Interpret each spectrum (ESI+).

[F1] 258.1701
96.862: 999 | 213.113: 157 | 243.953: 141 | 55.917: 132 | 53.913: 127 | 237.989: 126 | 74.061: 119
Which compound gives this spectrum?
Unassigned.

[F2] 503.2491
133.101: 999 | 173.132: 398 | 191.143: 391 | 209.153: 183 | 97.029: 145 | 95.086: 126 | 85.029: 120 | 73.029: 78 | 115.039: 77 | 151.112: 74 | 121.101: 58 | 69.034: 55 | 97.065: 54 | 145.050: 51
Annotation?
Composition C24H39O11+; not identified further. Class: Prenol lipids.
Peak formulas, by exact mass: 69.034 = C4H5O+; 73.029 = C3H5O2+; 85.029 = C4H5O2+; 95.086 = C7H11+; 97.029 = C5H5O2+; 97.065 = C6H9O+; 115.039 = C5H7O3+; 121.101 = C9H13+; 133.101 = C10H13+; 145.050 = C6H9O4+; 151.112 = C10H15O+; 173.132 = C13H17+

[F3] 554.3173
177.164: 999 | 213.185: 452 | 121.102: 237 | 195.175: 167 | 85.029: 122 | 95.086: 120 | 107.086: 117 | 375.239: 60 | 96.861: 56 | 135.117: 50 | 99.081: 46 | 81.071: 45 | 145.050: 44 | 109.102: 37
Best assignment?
C25H48NO12+; most likely C25H44O12 as [M+NH4]+. No structure assigned.
Peak formulas, by exact mass: 81.071 = C6H9+; 85.029 = C4H5O2+; 95.086 = C7H11+; 99.081 = C6H11O+; 107.086 = C8H11+; 121.102 = C9H13+; 135.117 = C10H15+; 145.050 = C6H9O4+; 177.164 = C13H21+; 195.175 = C13H23O+; 213.185 = C13H25O2+; 375.239 = C19H35O7+

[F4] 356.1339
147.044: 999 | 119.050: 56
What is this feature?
Composition C16H22NO8+; not identified further.
Peak formulas, by exact mass: 119.050 = C8H7O+; 147.044 = C9H7O2+

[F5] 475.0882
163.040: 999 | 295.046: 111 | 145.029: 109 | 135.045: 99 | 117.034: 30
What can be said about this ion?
Composition C22H19O12+; not identified further. Class: Carboxylic acids and derivatives.
Peak formulas, by exact mass: 135.045 = C8H7O2+; 145.029 = C9H5O2+; 163.040 = C9H7O3+; 295.046 = C13H11O8+

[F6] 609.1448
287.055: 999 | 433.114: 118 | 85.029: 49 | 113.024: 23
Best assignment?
C27H29O16+; most likely C27H28O16 as [M+H]+. No structure assigned. Class: Flavonoids.
Peak formulas, by exact mass: 85.029 = C4H5O2+; 287.055 = C15H11O6+; 433.114 = C21H21O10+
Chance of each structure for C27H28O16 [M+H]+: CC1OC(Oc2cc(O)c3c(=O)c(OC4OC(C(=O)O)C(O)C(O)C4O)c(-c4ccc(O)cc4)oc3c2)C(O)C(O)C1O (in silico) (0.18); Kaempferol 3-rhamnoside-7-galacturonide, CC1OC(Oc2c(-c3ccc(O)cc3)oc3cc(OC4OC(C(=O)O)C(O)C(O)C4O)cc(O)c3c2=O)C(O)C(O)C1O (0.08); something else (0.74)

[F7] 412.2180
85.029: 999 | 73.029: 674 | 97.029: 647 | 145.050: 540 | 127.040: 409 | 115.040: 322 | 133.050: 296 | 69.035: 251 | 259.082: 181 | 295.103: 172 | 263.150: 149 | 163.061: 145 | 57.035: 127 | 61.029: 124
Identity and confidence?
[M+NH4]+, C17H30O10, CCC=CCCOC1OC(COC2OCC(O)C(O)C2O)C(O)C(O)C1O, 3-Hexenylvicianoside [level 2] Stereochemistry is not determined. (Lipids and lipid-like molecules / Fatty Acyls).
Peak formulas, by exact mass: 57.035 = C3H5O+; 61.029 = C2H5O2+; 69.035 = C4H5O+; 73.029 = C3H5O2+; 85.029 = C4H5O2+; 97.029 = C5H5O2+; 115.040 = C5H7O3+; 127.040 = C6H7O3+; 133.050 = C5H9O4+; 145.050 = C6H9O4+; 163.061 = C6H11O5+; 263.150 = C12H23O6+; 295.103 = C11H19O9+

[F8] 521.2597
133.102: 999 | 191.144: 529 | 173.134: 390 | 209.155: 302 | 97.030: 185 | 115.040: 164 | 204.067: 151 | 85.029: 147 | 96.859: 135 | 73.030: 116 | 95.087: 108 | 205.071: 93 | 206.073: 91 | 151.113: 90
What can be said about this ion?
C24H41O12+; most likely C24H40O12 as [M+H]+. No structure assigned.
Peak formulas, by exact mass: 73.030 = C3H5O2+; 85.029 = C4H5O2+; 95.087 = C7H11+; 97.030 = C5H5O2+; 115.040 = C5H7O3+; 133.102 = C10H13+; 151.113 = C10H15O+; 173.134 = C13H17+; 191.144 = C13H19O+; 205.071 = C8H13O6+; 209.155 = C13H21O2+
Chance of each structure for C24H40O12 [M+H]+: CC(=O)CCC1=C(C)C(O)C(OC2OC(COC3OCC(O)C(O)C3O)C(O)C(O)C2O)CC1(C)C (in silico) (0.10); CC(=O)CCC1=C(C)C(OC2OC(COC3OCC(O)C(O)C3O)C(O)C(O)C2O)C(O)CC1(C)C (in silico) (0.07); something else (0.83)
